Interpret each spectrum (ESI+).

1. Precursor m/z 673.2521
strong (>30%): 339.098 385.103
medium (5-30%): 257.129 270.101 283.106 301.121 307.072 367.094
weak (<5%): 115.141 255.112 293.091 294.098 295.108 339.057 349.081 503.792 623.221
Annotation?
Ion C35H37N4O10+, likely [M+H]+ of C35H36N4O10; structure open. Estimated probability 0.96. Elutes at 196 s.
Fragment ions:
- 257.129 = C15H17N2O2+
- 295.108 = C17H15N2O3+
- 301.121 = C19H15N3O+•
- 307.072 = C17H11N2O4+
- 339.098 = C18H15N2O5+
- 367.094 = C19H15N2O6+
- 385.103 = C19H17N2O7+

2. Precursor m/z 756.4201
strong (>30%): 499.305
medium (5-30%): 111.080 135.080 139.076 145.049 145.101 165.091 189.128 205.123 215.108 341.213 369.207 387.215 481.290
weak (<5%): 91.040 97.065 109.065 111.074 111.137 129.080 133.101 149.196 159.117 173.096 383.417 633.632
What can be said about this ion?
Ion formula C38H62NO14+; adduct and structure open. Estimated probability 0.91. Elutes at 197 s.
Fragment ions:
- 91.040 = C3H7O3+
- 97.065 = C6H9O+
- 109.065 = C7H9O+
- 111.080 = C7H11O+
- 133.101 = C10H13+
- 135.080 = C9H11O+
- 139.076 = C8H11O2+
- 145.049 = C6H9O4+
- 145.101 = C11H13+
- 159.117 = C12H15+
- 165.091 = C10H13O2+
- 173.096 = C12H13O+
- 189.128 = C13H17O+
- 205.123 = C13H17O2+
- 341.213 = C22H29O3+
- 369.207 = C23H29O4+
- 499.305 = C30H43O6+

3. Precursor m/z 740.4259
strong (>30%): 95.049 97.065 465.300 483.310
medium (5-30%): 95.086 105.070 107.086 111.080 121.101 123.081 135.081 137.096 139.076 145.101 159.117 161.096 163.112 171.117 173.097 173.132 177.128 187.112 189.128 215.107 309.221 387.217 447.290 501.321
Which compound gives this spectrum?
Ion C38H62NO13+, likely [M+NH4]+ of C38H58O13; structure open. Class: Steroids and steroid derivatives. Estimated probability 0.96. Elutes at 201 s.
Structure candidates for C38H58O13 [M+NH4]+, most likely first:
- CC(=O)OC(C)(C)C=CC(=O)C(C)(O)C1C(O)CC2(C)C3CC=C4C(CC(OC5OC(CO)C(O)C(O)C5O)C(O)C4(C)C)C3(C)C(=O)CC12C 24%
- other 76%
Fragment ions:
- 95.049 = C6H7O+
- 95.086 = C7H11+
- 97.065 = C6H9O+
- 105.070 = C8H9+
- 107.086 = C8H11+
- 111.080 = C7H11O+
- 121.101 = C9H13+
- 123.081 = C8H11O+
- 135.081 = C9H11O+
- 137.096 = C9H13O+
- 139.076 = C8H11O2+
- 145.101 = C11H13+
- 159.117 = C12H15+
- 161.096 = C11H13O+
- 163.112 = C11H15O+
- 171.117 = C13H15+
- 173.097 = C12H13O+
- 173.132 = C13H17+
- 177.128 = C12H17O+
- 187.112 = C13H15O+
- 189.128 = C13H17O+
- 215.107 = C14H15O2+
- 309.221 = C22H29O+
- 387.217 = C23H31O5+
- 483.310 = C30H43O5+
- 501.321 = C30H45O6+

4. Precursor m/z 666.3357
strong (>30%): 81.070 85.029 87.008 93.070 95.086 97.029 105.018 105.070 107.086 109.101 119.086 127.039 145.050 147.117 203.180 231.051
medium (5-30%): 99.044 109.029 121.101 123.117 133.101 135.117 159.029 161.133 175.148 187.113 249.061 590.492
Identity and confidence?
Ion C30H52NO15+, likely [M+NH4]+ of C30H48O15; structure open. Estimated probability 0.99. Elutes at 204 s.
Fragment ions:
- 81.070 = C6H9+
- 85.029 = C4H5O2+
- 87.008 = C3H3O3+
- 93.070 = C7H9+
- 95.086 = C7H11+
- 97.029 = C5H5O2+
- 99.044 = C5H7O2+
- 105.018 = C3H5O4+
- 105.070 = C8H9+
- 107.086 = C8H11+
- 109.029 = C6H5O2+
- 109.101 = C8H13+
- 119.086 = C9H11+
- 121.101 = C9H13+
- 123.117 = C9H15+
- 127.039 = C6H7O3+
- 133.101 = C10H13+
- 135.117 = C10H15+
- 145.050 = C6H9O4+
- 147.117 = C11H15+
- 159.029 = C6H7O5+
- 161.133 = C12H17+
- 175.148 = C13H19+
- 203.180 = C15H23+
- 231.051 = C9H11O7+
- 249.061 = C9H13O8+

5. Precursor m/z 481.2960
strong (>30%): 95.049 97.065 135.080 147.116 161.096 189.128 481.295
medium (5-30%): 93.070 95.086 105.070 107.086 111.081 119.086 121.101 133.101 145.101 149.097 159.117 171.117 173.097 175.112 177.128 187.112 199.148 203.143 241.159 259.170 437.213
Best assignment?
Ion formula C30H41O5+; adduct and structure open. Estimated probability 1.00. Elutes at 206 s.
Fragment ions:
- 93.070 = C7H9+
- 95.049 = C6H7O+
- 95.086 = C7H11+
- 97.065 = C6H9O+
- 105.070 = C8H9+
- 107.086 = C8H11+
- 111.081 = C7H11O+
- 119.086 = C9H11+
- 121.101 = C9H13+
- 133.101 = C10H13+
- 135.080 = C9H11O+
- 145.101 = C11H13+
- 147.116 = C11H15+
- 149.097 = C10H13O+
- 159.117 = C12H15+
- 161.096 = C11H13O+
- 171.117 = C13H15+
- 173.097 = C12H13O+
- 175.112 = C12H15O+
- 177.128 = C12H17O+
- 187.112 = C13H15O+
- 189.128 = C13H17O+
- 199.148 = C15H19+
- 203.143 = C14H19O+
- 241.159 = C17H21O+
- 259.170 = C17H23O2+
- 481.295 = precursor

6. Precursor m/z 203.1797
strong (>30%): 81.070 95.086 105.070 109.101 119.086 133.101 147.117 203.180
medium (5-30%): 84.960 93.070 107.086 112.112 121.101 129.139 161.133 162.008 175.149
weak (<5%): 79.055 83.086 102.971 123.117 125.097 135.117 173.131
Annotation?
Ion formula C15H23+; adduct and structure open. Estimated probability 1.00. Elutes at 211 s.
Fragment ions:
- 79.055 = C6H7+
- 81.070 = C6H9+
- 83.086 = C6H11+
- 93.070 = C7H9+
- 95.086 = C7H11+
- 105.070 = C8H9+ loss of C7H14
- 107.086 = C8H11+ loss of C7H12
- 109.101 = C8H13+ loss of C7H10
- 119.086 = C9H11+ loss of C6H12
- 121.101 = C9H13+ loss of C6H10
- 123.117 = C9H15+ loss of C6H8
- 133.101 = C10H13+ loss of C5H10
- 135.117 = C10H15+ loss of C5H8
- 147.117 = C11H15+ loss of C4H8
- 161.133 = C12H17+ loss of C3H6
- 175.149 = C13H19+ loss of C2H4
- 203.180 = precursor

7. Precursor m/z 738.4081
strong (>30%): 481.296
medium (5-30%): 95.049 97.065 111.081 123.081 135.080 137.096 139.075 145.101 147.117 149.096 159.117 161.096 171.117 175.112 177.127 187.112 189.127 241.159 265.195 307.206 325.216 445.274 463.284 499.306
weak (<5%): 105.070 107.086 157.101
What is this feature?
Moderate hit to Cucurbitacin B 2-O-beta-D-glucoside, CC(=O)OC(C)(C)C=CC(=O)C(C)(O)C1C(O)CC2(C)C3CC=C4C(CC(OC5OC(CO)C(O)C(O)C5O)C(=O)C4(C)C)C3(C)C(=O)CC12C; C38H56O13 as [M+NH4]+. The formula is firmer than the structure. Elutes at 214 s.
Fragment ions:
- 95.049 = C6H7O+
- 97.065 = C6H9O+
- 107.086 = C8H11+
- 111.081 = C7H11O+
- 123.081 = C8H11O+
- 135.080 = C9H11O+
- 137.096 = C9H13O+
- 139.075 = C8H11O2+
- 145.101 = C11H13+
- 147.117 = C11H15+
- 149.096 = C10H13O+
- 157.101 = C12H13+
- 159.117 = C12H15+
- 161.096 = C11H13O+
- 171.117 = C13H15+
- 175.112 = C12H15O+
- 177.127 = C12H17O+
- 187.112 = C13H15O+
- 189.127 = C13H17O+
- 241.159 = C17H21O+
- 265.195 = C20H25+
- 307.206 = C22H27O+
- 325.216 = C22H29O2+
- 481.296 = C30H41O5+

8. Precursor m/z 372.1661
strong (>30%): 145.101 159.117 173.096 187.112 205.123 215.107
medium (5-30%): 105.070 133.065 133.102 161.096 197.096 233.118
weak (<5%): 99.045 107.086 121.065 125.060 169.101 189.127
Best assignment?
Ion C17H26NO8+, likely [M+NH4]+ of C17H22O8; structure open. Estimated probability 0.95. Elutes at 214 s.
Fragment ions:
- 105.070 = C8H9+
- 107.086 = C8H11+
- 133.065 = C9H9O+
- 133.102 = C10H13+
- 145.101 = C11H13+
- 159.117 = C12H15+
- 161.096 = C11H13O+
- 173.096 = C12H13O+
- 187.112 = C13H15O+
- 197.096 = C14H13O+
- 205.123 = C13H17O2+
- 215.107 = C14H15O2+
- 233.118 = C14H17O3+

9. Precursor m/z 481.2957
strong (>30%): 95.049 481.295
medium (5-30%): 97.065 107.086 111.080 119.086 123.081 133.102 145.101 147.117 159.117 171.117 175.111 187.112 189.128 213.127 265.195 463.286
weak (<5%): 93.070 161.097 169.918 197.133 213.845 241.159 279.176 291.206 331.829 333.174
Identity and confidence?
Ion formula C30H41O5+; adduct and structure open. Estimated probability 1.00. Elutes at 214 s.
Fragment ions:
- 93.070 = C7H9+
- 95.049 = C6H7O+
- 97.065 = C6H9O+
- 107.086 = C8H11+
- 111.080 = C7H11O+
- 119.086 = C9H11+
- 123.081 = C8H11O+
- 133.102 = C10H13+
- 145.101 = C11H13+
- 147.117 = C11H15+
- 159.117 = C12H15+
- 161.097 = C11H13O+
- 171.117 = C13H15+
- 175.111 = C12H15O+
- 187.112 = C13H15O+
- 189.128 = C13H17O+
- 197.133 = C15H17+
- 213.127 = C15H17O+
- 241.159 = C17H21O+
- 265.195 = C20H25+
- 463.286 = C30H39O4+ loss of H2O
- 481.295 = precursor

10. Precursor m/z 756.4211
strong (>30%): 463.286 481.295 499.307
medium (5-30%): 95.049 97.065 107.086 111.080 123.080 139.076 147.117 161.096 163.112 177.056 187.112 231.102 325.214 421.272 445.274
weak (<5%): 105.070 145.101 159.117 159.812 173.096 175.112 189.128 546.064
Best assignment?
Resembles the [M+NH4]+ spectrum of Cucurbitacin B 2-O-beta-D-glucoside (CC(=O)OC(C)(C)C=CC(=O)C(C)(O)C1C(O)CC2(C)C3CC=C4C(CC(OC5OC(CO)C(O)C(O)C5O)C(=O)C4(C)C)C3(C)C(=O)CC12C, m/z 738.4059); the precursor differs by +H2O. That gives C38H62NO14+. Treat the relationship as a lead only. Elutes at 217 s.
Fragment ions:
- 95.049 = C6H7O+
- 97.065 = C6H9O+
- 105.070 = C8H9+
- 107.086 = C8H11+
- 111.080 = C7H11O+
- 123.080 = C8H11O+
- 139.076 = C8H11O2+
- 145.101 = C11H13+
- 147.117 = C11H15+
- 159.117 = C12H15+
- 161.096 = C11H13O+
- 163.112 = C11H15O+
- 175.112 = C12H15O+
- 187.112 = C13H15O+
- 189.128 = C13H17O+
- 231.102 = C14H15O3+
- 499.307 = C30H43O6+

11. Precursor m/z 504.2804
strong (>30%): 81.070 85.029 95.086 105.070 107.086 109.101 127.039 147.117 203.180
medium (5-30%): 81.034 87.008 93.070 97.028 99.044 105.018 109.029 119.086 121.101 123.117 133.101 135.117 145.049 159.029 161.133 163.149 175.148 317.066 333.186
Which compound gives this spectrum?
Ion C24H42NO10+, likely [M+NH4]+ of C24H38O10; structure open. Estimated probability 0.99. Elutes at 218 s.
Fragment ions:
- 81.034 = C5H5O+
- 81.070 = C6H9+
- 85.029 = C4H5O2+
- 87.008 = C3H3O3+
- 93.070 = C7H9+
- 95.086 = C7H11+
- 97.028 = C5H5O2+
- 99.044 = C5H7O2+
- 105.018 = C3H5O4+
- 105.070 = C8H9+
- 107.086 = C8H11+
- 109.029 = C6H5O2+
- 109.101 = C8H13+
- 119.086 = C9H11+
- 121.101 = C9H13+
- 123.117 = C9H15+
- 127.039 = C6H7O3+
- 133.101 = C10H13+
- 135.117 = C10H15+
- 145.049 = C6H9O4+
- 147.117 = C11H15+
- 159.029 = C6H7O5+
- 161.133 = C12H17+
- 163.149 = C12H19+
- 175.148 = C13H19+
- 203.180 = C15H23+

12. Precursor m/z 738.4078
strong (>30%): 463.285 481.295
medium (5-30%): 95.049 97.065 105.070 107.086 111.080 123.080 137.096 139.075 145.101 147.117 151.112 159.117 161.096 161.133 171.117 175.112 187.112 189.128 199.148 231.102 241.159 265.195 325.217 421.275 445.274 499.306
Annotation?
[M+NH4]+, C38H56O13, C12CC(OC3OC(CO)C(O)C(O)C3O)C(=O)C(C)(C)C1=CCC1C2(C)C(=O)CC2(C)C(C(C)(O)C(=O)C=CC(C)(C)OC(C)=O)C(O)CC12C, Cucurbitacin B 2-O-beta-D-glucoside [level 2] A positional isomer or stereoisomer could give the same spectrum. Elutes at 220 s.
Fragment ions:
- 95.049 = C6H7O+
- 97.065 = C6H9O+
- 107.086 = C8H11+
- 111.080 = C7H11O+
- 123.080 = C8H11O+
- 137.096 = C9H13O+
- 139.075 = C8H11O2+
- 145.101 = C11H13+
- 147.117 = C11H15+
- 151.112 = C10H15O+
- 159.117 = C12H15+
- 161.096 = C11H13O+
- 161.133 = C12H17+
- 171.117 = C13H15+
- 175.112 = C12H15O+
- 187.112 = C13H15O+
- 189.128 = C13H17O+
- 199.148 = C15H19+
- 231.102 = C14H15O3+
- 241.159 = C17H21O+
- 265.195 = C20H25+
- 325.217 = C22H29O2+
- 421.275 = C28H37O3+
- 481.295 = C30H41O5+

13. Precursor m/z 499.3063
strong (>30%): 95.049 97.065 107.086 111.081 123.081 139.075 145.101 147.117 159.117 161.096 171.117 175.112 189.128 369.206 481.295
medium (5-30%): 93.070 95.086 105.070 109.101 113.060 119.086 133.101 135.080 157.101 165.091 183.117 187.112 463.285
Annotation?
Ion formula C30H43O6+; adduct and structure open. Estimated probability 1.00. Elutes at 220 s.
Fragment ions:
- 93.070 = C7H9+
- 95.049 = C6H7O+
- 95.086 = C7H11+
- 97.065 = C6H9O+
- 105.070 = C8H9+
- 107.086 = C8H11+
- 109.101 = C8H13+
- 111.081 = C7H11O+
- 113.060 = C6H9O2+
- 119.086 = C9H11+
- 123.081 = C8H11O+
- 133.101 = C10H13+
- 135.080 = C9H11O+
- 139.075 = C8H11O2+
- 145.101 = C11H13+
- 147.117 = C11H15+
- 157.101 = C12H13+
- 159.117 = C12H15+
- 161.096 = C11H13O+
- 165.091 = C10H13O2+
- 171.117 = C13H15+
- 175.112 = C12H15O+
- 183.117 = C14H15+
- 187.112 = C13H15O+
- 189.128 = C13H17O+
- 369.206 = C23H29O4+
- 463.285 = C30H39O4+ loss of 2 H2O
- 481.295 = C30H41O5+ loss of H2O

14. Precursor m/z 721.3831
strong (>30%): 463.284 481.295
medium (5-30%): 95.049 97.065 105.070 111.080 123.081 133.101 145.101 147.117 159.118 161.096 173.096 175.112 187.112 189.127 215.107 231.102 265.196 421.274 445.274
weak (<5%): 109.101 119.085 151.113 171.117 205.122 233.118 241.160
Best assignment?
[M+H]+ of C38H56O13. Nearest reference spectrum Cucurbitacin B 2-O-beta-D-glucoside, CC(=O)OC(C)(C)C=CC(=O)C(C)(O)C1C(O)CC2(C)C3CC=C4C(CC(OC5OC(CO)C(O)C(O)C5O)C(=O)C4(C)C)C3(C)C(=O)CC12C; the fit is partial, so an isomer is as likely. Elutes at 224 s.
Fragment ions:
- 95.049 = C6H7O+
- 97.065 = C6H9O+
- 105.070 = C8H9+
- 109.101 = C8H13+
- 111.080 = C7H11O+
- 119.085 = C9H11+
- 123.081 = C8H11O+
- 133.101 = C10H13+
- 145.101 = C11H13+
- 147.117 = C11H15+
- 151.113 = C10H15O+
- 159.118 = C12H15+
- 161.096 = C11H13O+
- 171.117 = C13H15+
- 173.096 = C12H13O+
- 175.112 = C12H15O+
- 187.112 = C13H15O+
- 189.127 = C13H17O+
- 231.102 = C14H15O3+
- 265.196 = C20H25+
- 421.274 = C28H37O3+
- 463.284 = C30H39O4+
- 481.295 = C30H41O5+

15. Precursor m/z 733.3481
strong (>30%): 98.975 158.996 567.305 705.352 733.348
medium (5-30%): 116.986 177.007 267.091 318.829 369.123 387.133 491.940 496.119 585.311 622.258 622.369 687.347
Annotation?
Unknown. Elutes at 230 s.

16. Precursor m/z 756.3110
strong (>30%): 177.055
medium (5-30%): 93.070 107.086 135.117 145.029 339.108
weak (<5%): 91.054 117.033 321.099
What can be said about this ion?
Ion C35H50NO17+, likely [M+NH4]+ of C35H46O17; structure open. Estimated probability 0.95. Elutes at 231 s.
Fragment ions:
- 93.070 = C7H9+
- 107.086 = C8H11+
- 135.117 = C10H15+
- 145.029 = C9H5O2+
- 177.055 = C10H9O3+
- 339.108 = C16H19O8+

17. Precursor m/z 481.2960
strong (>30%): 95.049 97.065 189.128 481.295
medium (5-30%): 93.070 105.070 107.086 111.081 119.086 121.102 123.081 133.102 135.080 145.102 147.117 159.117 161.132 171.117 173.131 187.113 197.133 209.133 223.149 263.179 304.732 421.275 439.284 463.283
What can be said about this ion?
Ion formula C30H41O5+; adduct and structure open. Class: Steroids and steroid derivatives. Estimated probability 1.00. Elutes at 263 s.
Fragment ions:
- 93.070 = C7H9+
- 95.049 = C6H7O+
- 97.065 = C6H9O+
- 105.070 = C8H9+
- 107.086 = C8H11+
- 111.081 = C7H11O+
- 119.086 = C9H11+
- 121.102 = C9H13+
- 123.081 = C8H11O+
- 133.102 = C10H13+
- 135.080 = C9H11O+
- 145.102 = C11H13+
- 147.117 = C11H15+
- 159.117 = C12H15+
- 161.132 = C12H17+
- 171.117 = C13H15+
- 187.113 = C13H15O+
- 189.128 = C13H17O+
- 197.133 = C15H17+
- 209.133 = C16H17+
- 223.149 = C17H19+
- 263.179 = C20H23+
- 421.275 = C28H37O3+ loss of C2H4O2
- 439.284 = C28H39O4+ loss of C2H2O
- 463.283 = C30H39O4+ loss of H2O
- 481.295 = precursor

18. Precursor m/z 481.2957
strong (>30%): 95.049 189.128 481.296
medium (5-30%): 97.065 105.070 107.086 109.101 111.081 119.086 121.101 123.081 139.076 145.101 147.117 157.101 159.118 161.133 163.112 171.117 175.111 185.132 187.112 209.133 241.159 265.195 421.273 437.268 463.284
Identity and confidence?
Ion formula C30H41O5+; adduct and structure open. May be an in-source fragment. Estimated probability 1.00. Elutes at 268 s.
Fragment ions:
- 95.049 = C6H7O+
- 97.065 = C6H9O+
- 105.070 = C8H9+
- 107.086 = C8H11+
- 109.101 = C8H13+
- 111.081 = C7H11O+
- 119.086 = C9H11+
- 121.101 = C9H13+
- 123.081 = C8H11O+
- 139.076 = C8H11O2+
- 145.101 = C11H13+
- 147.117 = C11H15+
- 157.101 = C12H13+
- 159.118 = C12H15+
- 161.133 = C12H17+
- 163.112 = C11H15O+
- 171.117 = C13H15+
- 175.111 = C12H15O+
- 185.132 = C14H17+
- 187.112 = C13H15O+
- 189.128 = C13H17O+
- 209.133 = C16H17+
- 241.159 = C17H21O+
- 265.195 = C20H25+
- 421.273 = C28H37O3+ loss of C2H4O2
- 437.268 = C28H37O4+ loss of C2H4O
- 463.284 = C30H39O4+ loss of H2O
- 481.296 = precursor

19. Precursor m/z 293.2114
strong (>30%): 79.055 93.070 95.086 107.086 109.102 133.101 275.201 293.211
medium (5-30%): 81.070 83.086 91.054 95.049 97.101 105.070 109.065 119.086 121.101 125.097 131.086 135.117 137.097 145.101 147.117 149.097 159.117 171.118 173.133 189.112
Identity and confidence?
Ion formula C18H29O3+; adduct and structure open. Estimated probability 1.00. Elutes at 277 s.
Fragment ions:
- 79.055 = C6H7+
- 81.070 = C6H9+
- 83.086 = C6H11+
- 91.054 = C7H7+
- 93.070 = C7H9+
- 95.049 = C6H7O+
- 95.086 = C7H11+
- 97.101 = C7H13+
- 105.070 = C8H9+
- 107.086 = C8H11+
- 109.065 = C7H9O+
- 109.102 = C8H13+
- 119.086 = C9H11+
- 121.101 = C9H13+
- 125.097 = C8H13O+
- 131.086 = C10H11+
- 133.101 = C10H13+
- 135.117 = C10H15+
- 137.097 = C9H13O+
- 145.101 = C11H13+
- 147.117 = C11H15+
- 149.097 = C10H13O+
- 159.117 = C12H15+
- 173.133 = C13H17+
- 275.201 = C18H27O2+ loss of H2O
- 293.211 = precursor

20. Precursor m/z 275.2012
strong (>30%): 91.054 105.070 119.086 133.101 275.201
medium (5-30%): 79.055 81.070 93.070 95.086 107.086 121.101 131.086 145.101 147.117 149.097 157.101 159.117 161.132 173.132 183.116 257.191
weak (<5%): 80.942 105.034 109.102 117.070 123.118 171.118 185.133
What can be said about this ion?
Ion formula C18H27O2+; adduct and structure open. Class: Fatty Acyls. Estimated probability 1.00. Elutes at 283 s.
Fragment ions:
- 79.055 = C6H7+
- 81.070 = C6H9+
- 91.054 = C7H7+
- 93.070 = C7H9+
- 95.086 = C7H11+
- 105.034 = C7H5O+
- 105.070 = C8H9+
- 107.086 = C8H11+
- 109.102 = C8H13+
- 117.070 = C9H9+
- 119.086 = C9H11+
- 121.101 = C9H13+
- 123.118 = C9H15+
- 131.086 = C10H11+
- 133.101 = C10H13+
- 145.101 = C11H13+
- 147.117 = C11H15+
- 149.097 = C10H13O+
- 157.101 = C12H13+
- 159.117 = C12H15+
- 161.132 = C12H17+
- 171.118 = C13H15+
- 173.132 = C13H17+
- 185.133 = C14H17+ loss of C4H10O2
- 257.191 = C18H25O+ loss of H2O
- 275.201 = precursor

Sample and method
Sample origin: Cucumis melo
Acquired on: Q Exactive
Run details: material: stem 5; treatment: Bacillus FZB42
Dataset: bacterized plants
Keywords: Bacterized plants
